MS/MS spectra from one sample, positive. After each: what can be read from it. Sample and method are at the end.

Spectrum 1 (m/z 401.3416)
95.0878:51 121.1018:70[C9H13+] 123.1172:64[C9H15+] 127.1121:183[C8H15O+] 133.1010:65[C10H13+] 149.1306:43 189.1611:50 201.1633:85[C15H21+] 203.1797:45[C15H23+] 215.1814:186[C16H23+] 243.2104:48[C18H27+] 255.2131:50[C19H27+] 365.3183:193[C27H41+] 366.3252:53 383.3326:999[C27H43O+] 384.3343:276 399.3085:59 401.3387:152[precursor]
ID: Ion formula C27H45O2+; adduct and structure open. It comes off at 318 s.
Candidates, with the chance of each: 24-oxocholesterol (LMST01010133), CC(C)C(=O)CCC(C)C1CCC2C3CC=C4CC(O)CCC4(C)C3CCC12C as [M+H]+: 17%; CC(C)C(=O)CCC(C)C1CCC2C3CCC4CC(O)CCC4(C)C3CC(O)C12C as [M+H-H2O]+: 4%; CC(C)C(=O)CCC(C)C1CCC2C3C(O)CC4=CCCCC4(C)C3CCC12C as [M+H]+: 3%; not listed: 76%

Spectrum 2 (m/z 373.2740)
121.1048:65 147.1180:63[C11H15+] 159.1149:116 172.1225:79 185.1356:66 187.1530:72 213.1656:81[C16H21+] 229.1986:149 268.2677:112 319.2454:79[C24H31+] 320.1204:75 337.2577:232 338.2289:97 355.2624:999[C24H35O2+] 356.2109:78 356.2673:235 357.2879:109 373.2723:266[precursor]
ID: Ion formula C24H37O3+; adduct and structure open. It comes off at 320 s.

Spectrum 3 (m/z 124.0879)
83.0606:41[C4H7N2+] 84.0565:56[C3H6N3+] 102.9715:37 107.0579:56 124.0868:999[precursor]
ID: Ion formula C6H10N3+; adduct and structure open. It comes off at 328 s.

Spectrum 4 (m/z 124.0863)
83.0603:17[C4H7N2+] 84.0546:22[C3H6N3+] 99.9471:20 102.0342:21 107.0591:24[C6H7N2+] 124.0868:999[precursor]
ID: Ion formula C6H10N3+; adduct and structure open. It comes off at 328 s.

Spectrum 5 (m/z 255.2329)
81.0711:268[C6H9+] 83.0853:517[C6H11+] 85.0998:206[C6H13+] 95.0862:299[C7H11+] 97.0642:325[C6H9O+] 97.1006:418[C7H13+] 111.0791:316[C7H11O+] 125.0977:178[C8H13O+] 135.1165:517[C10H15+] 139.1115:356[C9H15O+] 149.1318:439 154.1311:173 163.1490:451 177.1636:230[C13H21+] 219.2114:935[C16H27+] 220.2132:195 237.2216:999[C16H29O+] 255.2361:275
ID: Ion formula C16H31O2+; adduct and structure open. It comes off at 341 s.

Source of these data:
Species: Homo sapiens
MS platform: impact
Sample: clinical group: healthy; extract: ethanol-water (9:1); material: feces; time: day 6; method: C18 reverse phase, ESI positive, Maxis Impact HD
Title: Malawi Legume Study
MassIVE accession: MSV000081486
